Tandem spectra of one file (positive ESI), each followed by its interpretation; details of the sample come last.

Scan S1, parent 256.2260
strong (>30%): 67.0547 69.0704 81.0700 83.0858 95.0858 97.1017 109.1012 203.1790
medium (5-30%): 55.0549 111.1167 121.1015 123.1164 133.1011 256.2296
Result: Likely formula C15H26O2 ([M+NH4]+, ion C15H30NO2+). (p = 0.85). RT 223 s.
Peak assignments: m/z 55.0549 C4H7+ | m/z 67.0547 C5H7+ (C10H23NO2 lost) | m/z 69.0704 C5H9+ (C10H21NO2 lost) | m/z 81.0700 C6H9+ (C9H21NO2 lost) | m/z 83.0858 C6H11+ (C9H19NO2 lost) | m/z 95.0858 C7H11+ (C8H19NO2 lost) | m/z 97.1017 C7H13+ (C8H17NO2 lost) | m/z 109.1012 C8H13+ (C7H17NO2 lost) | m/z 111.1167 C8H15+ (C7H15NO2 lost) | m/z 121.1015 C9H13+ (C6H17NO2 lost) | m/z 123.1164 C9H15+ (C6H15NO2 lost) | m/z 133.1011 C10H13+ (C5H17NO2 lost) | m/z 203.1790 C15H23+ (2 H2O + NH3 lost) | m/z 256.2296 C15H30NO2+ (precursor)

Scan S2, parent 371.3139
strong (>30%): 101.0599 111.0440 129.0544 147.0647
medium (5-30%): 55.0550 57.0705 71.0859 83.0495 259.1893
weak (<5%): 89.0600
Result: Neutral formula C22H42O4 ([M+H]+); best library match Di(2-ethylhexyl) adipate, SMILES O(CC(CC)CCCC)C(=O)CCCCC(=O)OCC(CC)CCCC. (Lipids and lipid-like molecules / Fatty Acyls). RT 216 s.
Peak assignments: m/z 55.0550 C4H7+ | m/z 57.0705 C4H9+ (piece *CCCC) | m/z 71.0859 C5H11+ | m/z 83.0495 C5H7O+ | m/z 101.0599 C5H9O2+ | m/z 111.0440 C6H7O2+ | m/z 129.0544 C6H9O3+ | m/z 147.0647 C6H11O4+

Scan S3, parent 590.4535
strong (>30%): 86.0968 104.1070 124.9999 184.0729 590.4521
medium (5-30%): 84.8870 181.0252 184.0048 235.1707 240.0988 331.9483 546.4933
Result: Ion formula C32H65NO6P+; adduct and structure open. Likely class: Glycerophospholipids. (p = 0.98). RT 347 s.
Peak assignments: m/z 86.0968 C5H12N+ | m/z 104.1070 C5H14NO+ | m/z 124.9999 C2H6O4P+ | m/z 181.0252 C5H10O5P+ | m/z 184.0729 C5H15NO4P+ | m/z 240.0988 C8H19NO5P+ | m/z 590.4521 C32H65NO6P+ (precursor)

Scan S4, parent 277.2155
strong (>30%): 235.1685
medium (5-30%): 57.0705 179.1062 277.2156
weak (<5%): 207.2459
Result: Likely formula C18H28O2 ([M+H]+, ion C18H29O2+). (p = 0.97). RT 257 s.
Peak assignments: m/z 57.0705 C4H9+ | m/z 179.1062 C11H15O2+ (C7H14 lost) | m/z 235.1685 C15H23O2+ (C3H6 lost) | m/z 277.2156 C18H29O2+ (precursor)

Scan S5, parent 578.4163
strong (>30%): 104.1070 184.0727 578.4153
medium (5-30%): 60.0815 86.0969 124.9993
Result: Level 3: LPC 22:1 | C30H60NO7P | [M+H]+. RT 216 s.
Peak assignments: m/z 60.0815 C3H10N+ | m/z 86.0969 C5H12N+ | m/z 104.1070 C5H14NO+ | m/z 124.9993 C2H6O4P+ | m/z 184.0727 C5H15NO4P+ | m/z 578.4153 C30H61NO7P+ (precursor)

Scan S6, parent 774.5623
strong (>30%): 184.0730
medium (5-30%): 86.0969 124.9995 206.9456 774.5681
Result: Ion formula C42H81NO9P+; adduct and structure open. Likely class: Glycerophospholipids. (p = 0.95). RT 303 s.
Peak assignments: m/z 86.0969 C5H12N+ | m/z 124.9995 C2H6O4P+ | m/z 184.0730 C5H15NO4P+ | m/z 774.5681 C42H81NO9P+ (precursor)

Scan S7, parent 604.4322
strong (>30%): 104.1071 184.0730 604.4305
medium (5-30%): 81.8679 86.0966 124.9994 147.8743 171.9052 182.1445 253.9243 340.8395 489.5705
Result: Level 3: LPC 24:2 | C32H62NO7P | [M+H]+. RT 228 s.
Peak assignments: m/z 86.0966 C5H12N+ | m/z 104.1071 C5H14NO+ | m/z 124.9994 C2H6O4P+ | m/z 184.0730 C5H15NO4P+ | m/z 604.4305 C32H63NO7P+ (precursor)

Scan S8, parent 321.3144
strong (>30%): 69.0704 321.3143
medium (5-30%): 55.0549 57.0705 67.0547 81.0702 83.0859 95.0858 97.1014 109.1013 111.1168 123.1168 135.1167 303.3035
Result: Ion formula C22H41O+; adduct and structure open. Likely class: Fatty Acyls. May be an in-source fragment. (p = 1.00). RT 296 s.
Peak assignments: m/z 55.0549 C4H7+ | m/z 57.0705 C4H9+ | m/z 67.0547 C5H7+ | m/z 69.0704 C5H9+ | m/z 81.0702 C6H9+ | m/z 83.0859 C6H11+ | m/z 95.0858 C7H11+ | m/z 97.1014 C7H13+ | m/z 109.1013 C8H13+ | m/z 111.1168 C8H15+ | m/z 123.1168 C9H15+ (C13H26O lost) | m/z 135.1167 C10H15+ (C12H26O lost) | m/z 321.3143 C22H41O+ (precursor)

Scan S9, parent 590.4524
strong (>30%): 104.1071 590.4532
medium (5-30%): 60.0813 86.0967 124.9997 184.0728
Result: Ion formula C32H65NO6P+; adduct and structure open. Likely class: Glycerophospholipids. (p = 0.98). RT 275 s.
Peak assignments: m/z 60.0813 C3H10N+ | m/z 86.0967 C5H12N+ | m/z 104.1071 C5H14NO+ | m/z 124.9997 C2H6O4P+ | m/z 184.0728 C5H15NO4P+ | m/z 590.4532 C32H65NO6P+ (precursor)

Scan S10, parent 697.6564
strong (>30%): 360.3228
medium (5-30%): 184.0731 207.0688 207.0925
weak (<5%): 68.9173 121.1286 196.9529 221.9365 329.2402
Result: Ion formula C44H86N2NaO2+; adduct and structure open. Another ion of the same compound would help confirm this. (p = 0.97). RT 297 s.
Peak assignments: m/z 360.3228 C22H43NNaO+

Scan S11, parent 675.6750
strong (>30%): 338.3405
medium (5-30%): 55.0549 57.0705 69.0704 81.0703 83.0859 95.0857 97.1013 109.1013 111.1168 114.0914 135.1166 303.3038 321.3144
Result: Ion formula C44H87N2O2+; adduct and structure open. Likely class: Fatty Acyls. (p = 0.99). RT 294 s.
Peak assignments: m/z 55.0549 C4H7+ | m/z 57.0705 C4H9+ | m/z 69.0704 C5H9+ | m/z 81.0703 C6H9+ | m/z 83.0859 C6H11+ | m/z 95.0857 C7H11+ | m/z 97.1013 C7H13+ | m/z 109.1013 C8H13+ | m/z 111.1168 C8H15+ | m/z 114.0914 C6H12NO+ | m/z 135.1166 C10H15+ | m/z 303.3038 C22H39+ | m/z 321.3144 C22H41O+ | m/z 338.3405 C22H44NO+

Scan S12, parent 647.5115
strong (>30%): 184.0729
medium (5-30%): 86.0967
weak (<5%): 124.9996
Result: [M+H]+ of SM 30:1;O2, C35H71N2O6P (rule-based lipid annotation). RT 347 s.
Peak assignments: m/z 86.0967 C5H12N+ | m/z 124.9996 C2H6O4P+ | m/z 184.0729 C5H15NO4P+

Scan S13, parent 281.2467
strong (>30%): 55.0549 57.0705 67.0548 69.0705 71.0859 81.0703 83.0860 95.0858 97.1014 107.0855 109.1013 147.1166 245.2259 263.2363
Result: Ion formula C18H33O2+; adduct and structure open. Likely class: Fatty Acyls. (p = 1.00). RT 299 s.
Peak assignments: m/z 55.0549 C4H7+ | m/z 57.0705 C4H9+ | m/z 67.0548 C5H7+ | m/z 69.0705 C5H9+ | m/z 71.0859 C5H11+ | m/z 81.0703 C6H9+ | m/z 83.0860 C6H11+ (C12H22O2 lost) | m/z 95.0858 C7H11+ (C11H22O2 lost) | m/z 97.1014 C7H13+ (C11H20O2 lost) | m/z 107.0855 C8H11+ (C10H22O2 lost) | m/z 109.1013 C8H13+ (C10H20O2 lost) | m/z 147.1166 C11H15+ (C7H18O2 lost) | m/z 245.2259 C18H29+ (2 H2O lost) | m/z 263.2363 C18H31O+ (H2O lost)

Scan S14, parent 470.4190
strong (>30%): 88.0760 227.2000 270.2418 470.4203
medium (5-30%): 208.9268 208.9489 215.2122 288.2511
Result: Ion formula C28H56NO4+; adduct and structure open. (p = 1.00). RT 209 s.
Peak assignments: m/z 88.0760 C4H10NO+ | m/z 227.2000 C14H27O2+ | m/z 270.2418 C16H32NO2+ | m/z 470.4203 C28H56NO4+ (precursor)

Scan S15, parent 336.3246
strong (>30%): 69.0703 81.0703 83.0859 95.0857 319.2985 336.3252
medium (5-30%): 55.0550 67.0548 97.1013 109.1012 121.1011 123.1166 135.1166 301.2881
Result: Ion formula C22H42NO+; adduct and structure open. (p = 0.99). RT 218 s.
Peak assignments: m/z 55.0550 C4H7+ | m/z 67.0548 C5H7+ | m/z 69.0703 C5H9+ | m/z 81.0703 C6H9+ | m/z 83.0859 C6H11+ | m/z 95.0857 C7H11+ | m/z 97.1013 C7H13+ | m/z 109.1012 C8H13+ | m/z 121.1011 C9H13+ | m/z 123.1166 C9H15+ | m/z 135.1166 C10H15+ | m/z 301.2881 C22H37+ (H2O + NH3 lost) | m/z 319.2985 C22H39O+ (NH3 lost) | m/z 336.3252 C22H42NO+ (precursor)

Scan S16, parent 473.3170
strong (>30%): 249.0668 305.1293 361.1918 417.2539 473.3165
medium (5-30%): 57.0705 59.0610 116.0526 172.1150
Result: Likely formula C29H45O3P ([M+H]+, ion C29H46O3P+). Likely class: Benzene and substituted derivatives. (p = 0.91). RT 234 s.
Ranked candidates for C29H45O3P [M+H]+: CC(C)(C)c1ccc(OP(C)(=O)Oc2ccc(C(C)(C)C)cc2C(C)(C)C)c(C(C)(C)C)c1 (0.25) | bis(2,4-ditert-butylphenyl) methyl phosphite, COP(Oc1ccc(C(C)(C)C)cc1C(C)(C)C)Oc1ccc(C(C)(C)C)cc1C(C)(C)C (0.14) | Cc1cc(C(C)(C)C)c(OP(O)Oc2ccc(C(C)(C)C)cc2C(C)(C)C)c(C(C)(C)C)c1 (0.11) | other (0.50)
Peak assignments: m/z 57.0705 C4H9+ | m/z 249.0668 C13H14O3P+ | m/z 305.1293 C17H22O3P+ (C12H24 lost) | m/z 361.1918 C21H30O3P+ (C8H16 lost) | m/z 417.2539 C25H38O3P+ (C4H8 lost) | m/z 473.3165 C29H46O3P+ (precursor)

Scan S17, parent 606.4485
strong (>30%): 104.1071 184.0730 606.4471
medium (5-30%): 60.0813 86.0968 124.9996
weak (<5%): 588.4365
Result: [M+H]+ of LPC 24:1, C32H64NO7P (rule-based lipid annotation). RT 308 s.
Peak assignments: m/z 60.0813 C3H10N+ | m/z 86.0968 C5H12N+ | m/z 104.1071 C5H14NO+ | m/z 124.9996 C2H6O4P+ | m/z 184.0730 C5H15NO4P+ | m/z 606.4471 C32H65NO7P+ (precursor)

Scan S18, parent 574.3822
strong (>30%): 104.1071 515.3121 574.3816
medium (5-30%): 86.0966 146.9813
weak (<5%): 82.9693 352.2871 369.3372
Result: Likely formula C28H58NO7P ([M+Na]+, ion C28H58NNaO7P+). Likely class: Glycerophospholipids. (p = 0.99). RT 221 s.
Peak assignments: m/z 86.0966 C5H12N+ | m/z 104.1071 C5H14NO+ | m/z 146.9813 C2H5NaO4P+ | m/z 369.3372 C23H45O3+ | m/z 515.3121 C25H49NaO7P+ (C3H9N lost) | m/z 574.3816 C28H58NNaO7P+ (precursor)

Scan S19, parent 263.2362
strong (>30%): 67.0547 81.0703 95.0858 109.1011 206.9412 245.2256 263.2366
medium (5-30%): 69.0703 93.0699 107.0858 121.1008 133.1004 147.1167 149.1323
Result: Ion formula C18H31O+; adduct and structure open. (p = 1.00) May be an in-source fragment of S13. RT 300 s.
Peak assignments: m/z 67.0547 C5H7+ (C13H24O lost) | m/z 69.0703 C5H9+ (C13H22O lost) | m/z 81.0703 C6H9+ (C12H22O lost) | m/z 93.0699 C7H9+ (C11H22O lost) | m/z 95.0858 C7H11+ (C11H20O lost) | m/z 107.0858 C8H11+ (C10H20O lost) | m/z 109.1011 C8H13+ (C10H18O lost) | m/z 121.1008 C9H13+ (C9H18O lost) | m/z 133.1004 C10H13+ (C8H18O lost) | m/z 147.1167 C11H15+ (C7H16O lost) | m/z 149.1323 C11H17+ (C7H14O lost) | m/z 245.2256 C18H29+ (H2O lost) | m/z 263.2366 C18H31O+ (precursor)

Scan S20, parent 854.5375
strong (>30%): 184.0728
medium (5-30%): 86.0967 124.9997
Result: Not annotated. RT 335 s.

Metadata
Organism or sample type: Homo sapiens
Mass spectrometer: Q-Exactive HF
Treatment: before mindfulness training (control)
Time: before training
Title: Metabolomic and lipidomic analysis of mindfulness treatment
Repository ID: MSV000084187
